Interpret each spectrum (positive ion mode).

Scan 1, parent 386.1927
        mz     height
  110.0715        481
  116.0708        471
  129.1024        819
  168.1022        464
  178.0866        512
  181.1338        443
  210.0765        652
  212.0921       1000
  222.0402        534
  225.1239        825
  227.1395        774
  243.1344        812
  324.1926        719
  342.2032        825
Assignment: Ion C17H28N3O7+, likely [M+H]+ of C17H27N3O7; structure open. Retention 2.0 min.
Assigned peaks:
  342.2032 C16H28N3O5+ (CO2 lost)
  324.1926 C16H26N3O4+ (CH2O3 lost)
  243.1344 C11H19N2O4+
  227.1395 C11H19N2O3+
  225.1239 C11H17N2O3+
  212.0921 C10H14NO4+
  210.0765 C10H12NO4+
  181.1338 C10H17N2O+
  178.0866 C10H12NO2+
  168.1022 C9H14NO2+
  129.1024 C6H13N2O+
  116.0708 C5H10NO2+
  110.0715 C5H8N3+

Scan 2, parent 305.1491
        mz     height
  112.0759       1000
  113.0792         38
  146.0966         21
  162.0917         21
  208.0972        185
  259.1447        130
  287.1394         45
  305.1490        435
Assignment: The ion is C16H21N2O4+. Likely class: Carboxylic acids and derivatives. May be an in-source fragment. Retention 2.0 min.
Assigned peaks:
  305.1490 C16H21N2O4+ precursor
  287.1394 C16H19N2O3+ (H2O lost)
  259.1447 C15H19N2O2+ (CH2O2 lost)
  208.0972 C11H14NO3+ (C5H7NO lost)
  112.0759 C6H10NO+

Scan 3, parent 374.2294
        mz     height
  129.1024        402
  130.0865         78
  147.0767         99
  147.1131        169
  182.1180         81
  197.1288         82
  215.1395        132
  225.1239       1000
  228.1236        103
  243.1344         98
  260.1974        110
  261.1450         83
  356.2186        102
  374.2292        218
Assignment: Ion C17H32N3O6+, likely [M+H]+ of C17H31N3O6; structure open. Retention 2.1 min.
Assigned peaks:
  374.2292 C17H32N3O6+ precursor
  356.2186 C17H30N3O5+ (H2O lost)
  261.1450 C11H21N2O5+
  260.1974 C12H26N3O3+
  243.1344 C11H19N2O4+
  228.1236 C11H18NO4+
  225.1239 C11H17N2O3+
  215.1395 C10H19N2O3+
  197.1288 C10H17N2O2+
  182.1180 C10H16NO2+
  147.1131 C6H15N2O2+
  147.0767 C5H11N2O3+
  130.0865 C6H12NO2+
  129.1024 C6H13N2O+

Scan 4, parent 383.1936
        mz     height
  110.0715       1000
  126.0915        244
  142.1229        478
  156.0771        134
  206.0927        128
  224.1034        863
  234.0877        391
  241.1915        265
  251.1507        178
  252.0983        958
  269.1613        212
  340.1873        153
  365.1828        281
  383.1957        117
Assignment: Ion C17H27N4O6+, likely [M+H]+ of C17H26N4O6; structure open. Likely class: Carboxylic acids and derivatives. Retention 2.1 min.
Assigned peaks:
  383.1957 C17H27N4O6+ precursor
  365.1828 C17H25N4O5+ (H2O lost)
  340.1873 C16H26N3O5+ (HNCO lost)
  269.1613 C12H21N4O3+
  252.0983 C11H14N3O4+
  251.1507 C12H19N4O2+
  241.1915 C13H25N2O2+
  234.0877 C11H12N3O3+
  224.1034 C10H14N3O3+
  206.0927 C10H12N3O2+
  156.0771 C6H10N3O2+
  142.1229 C8H16NO+
  126.0915 C7H12NO+
  110.0715 C5H8N3+

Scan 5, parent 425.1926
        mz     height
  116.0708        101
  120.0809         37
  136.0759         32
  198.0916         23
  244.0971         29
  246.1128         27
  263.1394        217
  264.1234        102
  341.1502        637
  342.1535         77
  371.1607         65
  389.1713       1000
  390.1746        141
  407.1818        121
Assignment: Ion C20H29N2O8+, likely [M+H]+ of C20H28N2O8; structure open. Likely class: Carboxylic acids and derivatives. Retention 2.1 min.
Assigned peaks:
  407.1818 C20H27N2O7+ (H2O lost)
  389.1713 C20H25N2O6+ (2 H2O lost)
  371.1607 C20H23N2O5+ (3 H2O lost)
  341.1502 C19H21N2O4+ (CH8O4 lost)
  264.1234 C14H18NO4+
  263.1394 C14H19N2O3+
  116.0708 C5H10NO2+
Ranked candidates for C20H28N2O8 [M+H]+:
  O=C(CNC(Cc1ccccc1)C(=O)N1CCCC1C(=O)O)C(O)C(O)C(O)CO (in silico) (16%)
  O=C(O)C1CCCN1C(=O)C(Cc1ccccc1)NCC1(O)OC(CO)C(O)C1O (in silico) (3%)
  none of these (81%)

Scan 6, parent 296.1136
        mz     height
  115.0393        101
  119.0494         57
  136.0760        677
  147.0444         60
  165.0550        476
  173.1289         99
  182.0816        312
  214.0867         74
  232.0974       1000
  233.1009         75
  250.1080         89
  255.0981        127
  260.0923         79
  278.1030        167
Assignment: Ion C14H18NO6+, likely [M+H]+ of C14H17NO6; structure open. Retention 2.1 min.
Assigned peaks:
  278.1030 C14H16NO5+ (H2O lost)
  260.0923 C14H14NO4+ (2 H2O lost)
  250.1080 C13H16NO4+ (CH2O2 lost)
  232.0974 C13H14NO3+ (CH2O2 + H2O lost)
  214.0867 C13H12NO2+ (CH6O4 lost)
  182.0816 C9H12NO3+
  165.0550 C9H9O3+
  147.0444 C9H7O2+
  136.0760 C8H10NO+
  119.0494 C8H7O+
  115.0393 C5H7O3+
Ranked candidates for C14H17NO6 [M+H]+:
  CC(CC(=O)O)C(=O)NC(Cc1ccc(O)cc1)C(=O)O (18%)
  O=C(O)CCCC(=O)NC(Cc1ccc(O)cc1)C(=O)O (in silico) (12%)
  none of these (70%)

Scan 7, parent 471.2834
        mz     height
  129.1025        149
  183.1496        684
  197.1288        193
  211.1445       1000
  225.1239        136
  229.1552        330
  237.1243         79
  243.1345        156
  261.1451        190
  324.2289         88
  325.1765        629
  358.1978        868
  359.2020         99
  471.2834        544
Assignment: Ion C22H39N4O7+, likely [M+H]+ of C22H38N4O7; structure open. Retention 2.2 min.
Assigned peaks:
  471.2834 C22H39N4O7+ precursor
  358.1978 C16H28N3O6+
  325.1765 C16H25N2O5+
  324.2289 C17H30N3O3+
  261.1451 C11H21N2O5+
  243.1345 C11H19N2O4+
  237.1243 C12H17N2O3+
  229.1552 C11H21N2O3+
  225.1239 C11H17N2O3+
  211.1445 C11H19N2O2+
  197.1288 C10H17N2O2+
  183.1496 C10H19N2O+
  129.1025 C6H13N2O+

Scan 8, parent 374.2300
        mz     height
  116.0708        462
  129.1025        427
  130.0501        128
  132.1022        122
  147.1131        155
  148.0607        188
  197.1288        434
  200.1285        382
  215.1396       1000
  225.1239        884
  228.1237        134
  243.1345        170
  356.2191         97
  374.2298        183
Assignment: Ion C17H32N3O6+, likely [M+H]+ of C17H31N3O6; structure open. Retention 2.2 min.
Assigned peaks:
  374.2298 C17H32N3O6+ precursor
  356.2191 C17H30N3O5+ (H2O lost)
  243.1345 C11H19N2O4+
  228.1237 C11H18NO4+
  225.1239 C11H17N2O3+
  215.1396 C10H19N2O3+
  200.1285 C10H18NO3+
  197.1288 C10H17N2O2+
  148.0607 C5H10NO4+
  147.1131 C6H15N2O2+
  132.1022 C6H14NO2+
  130.0501 C5H8NO3+
  129.1025 C6H13N2O+
  116.0708 C5H10NO2+

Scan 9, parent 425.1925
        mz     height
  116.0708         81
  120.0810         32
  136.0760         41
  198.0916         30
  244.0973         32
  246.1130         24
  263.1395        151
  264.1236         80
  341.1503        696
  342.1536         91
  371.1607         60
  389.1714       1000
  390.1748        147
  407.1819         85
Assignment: Ion C20H29N2O8+, likely [M+H]+ of C20H28N2O8; structure open. Likely class: Carboxylic acids and derivatives. Retention 2.2 min.
Assigned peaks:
  407.1819 C20H27N2O7+ (H2O lost)
  389.1714 C20H25N2O6+ (2 H2O lost)
  371.1607 C20H23N2O5+ (3 H2O lost)
  341.1503 C19H21N2O4+ (CH8O4 lost)
  264.1236 C14H18NO4+
  263.1395 C14H19N2O3+
  136.0760 C8H10NO+
  116.0708 C5H10NO2+
Ranked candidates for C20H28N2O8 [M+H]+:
  O=C(CNC(Cc1ccccc1)C(=O)N1CCCC1C(=O)O)C(O)C(O)C(O)CO (in silico) (16%)
  O=C(O)C1CCCN1C(=O)C(Cc1ccccc1)NCC1(O)OC(CO)C(O)C1O (in silico) (3%)
  none of these (81%)

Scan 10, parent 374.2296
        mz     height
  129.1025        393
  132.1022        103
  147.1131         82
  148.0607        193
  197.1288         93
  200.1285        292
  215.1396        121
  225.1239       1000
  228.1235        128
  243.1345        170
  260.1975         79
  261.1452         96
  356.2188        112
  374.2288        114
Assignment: Ion C17H32N3O6+, likely [M+H]+ of C17H31N3O6; structure open. Retention 2.3 min.
Assigned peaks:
  374.2288 C17H32N3O6+ precursor
  356.2188 C17H30N3O5+ (H2O lost)
  261.1452 C11H21N2O5+
  260.1975 C12H26N3O3+
  243.1345 C11H19N2O4+
  228.1235 C11H18NO4+
  225.1239 C11H17N2O3+
  215.1396 C10H19N2O3+
  200.1285 C10H18NO3+
  197.1288 C10H17N2O2+
  148.0607 C5H10NO4+
  147.1131 C6H15N2O2+
  132.1022 C6H14NO2+
  129.1025 C6H13N2O+

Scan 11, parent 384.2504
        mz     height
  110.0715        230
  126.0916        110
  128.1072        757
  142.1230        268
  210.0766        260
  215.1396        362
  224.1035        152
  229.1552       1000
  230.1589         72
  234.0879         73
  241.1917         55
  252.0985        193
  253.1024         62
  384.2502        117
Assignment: Ion C19H34N3O5+, likely [M+H]+ of C19H33N3O5; structure open. Retention 2.3 min.
Assigned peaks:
  384.2502 C19H34N3O5+ precursor
  252.0985 C13H16O5+•
  241.1917 C13H25N2O2+
  229.1552 C11H21N2O3+
  224.1035 C10H14N3O3+
  215.1396 C10H19N2O3+
  210.0766 C10H12NO4+
  142.1230 C8H16NO+
  128.1072 C7H14NO+
  126.0916 C7H12NO+
  110.0715 C5H8N3+

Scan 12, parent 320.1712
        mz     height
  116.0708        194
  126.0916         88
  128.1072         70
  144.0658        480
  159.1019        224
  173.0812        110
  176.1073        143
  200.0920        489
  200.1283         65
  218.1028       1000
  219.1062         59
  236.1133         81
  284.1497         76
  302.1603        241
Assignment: Ion C14H26NO7+, likely [M+H]+ of C14H25NO7; structure open. Likely class: Carboxylic acids and derivatives. Retention 2.3 min.
Assigned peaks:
  302.1603 C14H24NO6+ (H2O lost)
  284.1497 C14H22NO5+ (2 H2O lost)
  236.1133 C9H18NO6+ (C5H8O lost)
  218.1028 C9H16NO5+
  200.1283 C10H18NO3+
  200.0920 C9H14NO4+
  176.1073 C11H14NO+
  173.0812 C8H13O4+
  159.1019 C8H15O3+
  144.0658 C6H10NO3+
  128.1072 C7H14NO+
  126.0916 C7H12NO+
  116.0708 C5H10NO2+

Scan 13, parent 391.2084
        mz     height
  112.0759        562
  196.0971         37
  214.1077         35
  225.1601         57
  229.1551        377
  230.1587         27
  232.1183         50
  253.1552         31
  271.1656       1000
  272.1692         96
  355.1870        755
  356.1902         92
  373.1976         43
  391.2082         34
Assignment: Ion C17H31N2O8+, likely [M+H]+ of C17H30N2O8; structure open. Likely class: Carboxylic acids and derivatives. Retention 2.4 min.
Assigned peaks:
  391.2082 C17H31N2O8+ precursor
  373.1976 C17H29N2O7+ (H2O lost)
  355.1870 C17H27N2O6+ (2 H2O lost)
  271.1656 C13H23N2O4+
  232.1183 C10H18NO5+
  229.1551 C11H21N2O3+
  225.1601 C12H21N2O2+
  112.0759 C6H10NO+

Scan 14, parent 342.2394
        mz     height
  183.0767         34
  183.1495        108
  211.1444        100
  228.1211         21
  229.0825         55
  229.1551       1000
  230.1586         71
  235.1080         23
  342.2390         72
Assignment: [M+H]+ of C17H31N3O4: diprotin A, CCC(C)C(N)C(=O)N1CCCC1C(=O)NC(C(=O)O)C(C)CC, or an isomer much like it. Likely class: Carboxylic acids and derivatives. Retention 2.4 min.
Assigned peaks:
  342.2390 C17H32N3O4+ precursor
  229.1551 C11H21N2O3+
  211.1444 C11H19N2O2+
  183.1495 C10H19N2O+
Ranked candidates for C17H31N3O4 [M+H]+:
  diprotin A, CCC(C)C(N)C(=O)N1CCCC1C(=O)NC(C(=O)O)C(C)CC (19%)
  Leu-Pro-Ile, CCC(C)C(NC(=O)C1CCCN1C(=O)C(N)CC(C)C)C(=O)O (7%)
  Ile-Pro-Leu, CCC(C)C(N)C(=O)N1CCCC1C(=O)NC(CC(C)C)C(=O)O (6%)
  Leu-Pro-Leu, CC(C)CC(N)C(=O)N1CCCC1C(=O)NC(CC(C)C)C(=O)O (5%)
  none of these (63%)

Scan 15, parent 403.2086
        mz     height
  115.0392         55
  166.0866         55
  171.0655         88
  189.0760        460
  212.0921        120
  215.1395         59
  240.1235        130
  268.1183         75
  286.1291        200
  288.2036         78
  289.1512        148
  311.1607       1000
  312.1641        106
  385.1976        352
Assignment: Ion C18H31N2O8+, likely [M+H]+ of C18H30N2O8; structure open. Likely class: Carboxylic acids and derivatives. Retention 2.4 min.
Assigned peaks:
  385.1976 C18H29N2O7+ (H2O lost)
  311.1607 C15H23N2O5+ (C3H8O3 lost)
  286.1291 C13H20NO6+
  268.1183 C13H18NO5+
  240.1235 C12H18NO4+
  215.1395 C10H19N2O3+
  212.0921 C10H14NO4+
  189.0760 C8H13O5+
  171.0655 C8H11O4+
  166.0866 C9H12NO2+
  115.0392 C5H7O3+

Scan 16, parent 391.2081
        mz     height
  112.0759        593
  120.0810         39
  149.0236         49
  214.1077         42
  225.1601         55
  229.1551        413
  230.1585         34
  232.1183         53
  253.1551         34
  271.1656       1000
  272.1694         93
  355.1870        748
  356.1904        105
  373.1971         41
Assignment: Ion C17H31N2O8+, likely [M+H]+ of C17H30N2O8; structure open. Retention 2.5 min.
Assigned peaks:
  373.1971 C17H29N2O7+ (H2O lost)
  355.1870 C17H27N2O6+ (2 H2O lost)
  271.1656 C13H23N2O4+
  232.1183 C10H18NO5+
  229.1551 C11H21N2O3+
  225.1601 C12H21N2O2+
  214.1077 C10H16NO4+
  149.0236 C8H5O3+
  112.0759 C6H10NO+

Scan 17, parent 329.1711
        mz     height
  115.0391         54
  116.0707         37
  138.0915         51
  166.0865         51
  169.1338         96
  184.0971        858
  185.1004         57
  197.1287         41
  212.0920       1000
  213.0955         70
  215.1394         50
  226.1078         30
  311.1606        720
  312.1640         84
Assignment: Ion C15H25N2O6+, likely [M+H]+ of C15H24N2O6; structure open. Likely class: Carboxylic acids and derivatives. Retention 2.5 min.
Assigned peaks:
  311.1606 C15H23N2O5+ (H2O lost)
  215.1394 C10H19N2O3+
  212.0920 C10H14NO4+
  197.1287 C10H17N2O2+
  184.0971 C9H14NO3+
  169.1338 C9H17N2O+
  166.0865 C9H12NO2+
  138.0915 C8H12NO+
  115.0391 C5H7O3+
Ranked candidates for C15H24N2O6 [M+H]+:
  CC(C)C(NC(=O)C1CCCN1C(=O)CCCC(=O)O)C(=O)O (in silico) (21%)
  none of these (79%)

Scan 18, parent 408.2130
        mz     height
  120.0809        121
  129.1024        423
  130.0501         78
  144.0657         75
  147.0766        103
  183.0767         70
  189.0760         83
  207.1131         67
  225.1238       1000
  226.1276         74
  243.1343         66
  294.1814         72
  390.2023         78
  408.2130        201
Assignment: Ion C20H30N3O6+, likely [M+H]+ of C20H29N3O6; structure open. Retention 2.5 min.
Assigned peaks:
  408.2130 C20H30N3O6+ precursor
  390.2023 C20H28N3O5+ (H2O lost)
  294.1814 C15H24N3O3+
  243.1343 C11H19N2O4+
  225.1238 C11H17N2O3+
  207.1131 C11H15N2O2+
  189.0760 C8H13O5+
  183.0767 C8H11N2O3+
  147.0766 C5H11N2O3+
  144.0657 C6H10NO3+
  130.0501 C5H8NO3+
  129.1024 C6H13N2O+

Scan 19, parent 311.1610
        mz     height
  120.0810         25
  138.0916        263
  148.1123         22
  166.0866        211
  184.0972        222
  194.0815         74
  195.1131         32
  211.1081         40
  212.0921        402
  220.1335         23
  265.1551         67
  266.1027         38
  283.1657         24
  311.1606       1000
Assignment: The ion is C15H23N2O5+. Retention 2.6 min.
Assigned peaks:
  311.1606 C15H23N2O5+ precursor
  283.1657 C14H23N2O4+ (CO lost)
  266.1027 C13H16NO5+ (C2H7N lost)
  265.1551 C14H21N2O3+ (CH2O2 lost)
  220.1335 C13H18NO2+ (C2H5NO3 lost)
  212.0921 C10H14NO4+ (C5H9NO lost)
  211.1081 C10H15N2O3+
  195.1131 C10H15N2O2+
  194.0815 C10H12NO3+
  184.0972 C9H14NO3+
  166.0866 C9H12NO2+
  148.1123 C10H14N+
  138.0916 C8H12NO+

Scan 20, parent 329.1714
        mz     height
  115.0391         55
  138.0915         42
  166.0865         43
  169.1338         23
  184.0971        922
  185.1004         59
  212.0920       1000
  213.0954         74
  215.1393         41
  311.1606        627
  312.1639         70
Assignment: Ion C15H25N2O6+, likely [M+H]+ of C15H24N2O6; structure open. Likely class: Carboxylic acids and derivatives. Retention 2.6 min.
Assigned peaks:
  311.1606 C15H23N2O5+ (H2O lost)
  215.1393 C10H19N2O3+
  212.0920 C10H14NO4+
  184.0971 C9H14NO3+
  166.0865 C9H12NO2+
  138.0915 C8H12NO+
  115.0391 C5H7O3+
Ranked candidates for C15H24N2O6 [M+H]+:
  CC(C)C(NC(=O)C1CCCN1C(=O)CCCC(=O)O)C(=O)O (in silico) (21%)
  none of these (79%)

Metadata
Source: Bacillus sp. YR335
Mass spectrometer: Q Exactive
This injection: method: C18 reverse phase, positive mode, Q Exactive; medium: R2A; material: culture supernatant; strain: Bacillus sp. YR335; extract: methanol-water (1:1)
Dataset: Populus trees 153 microbial isolates
Keywords: Populus tree, Plant-microbiome
Accession: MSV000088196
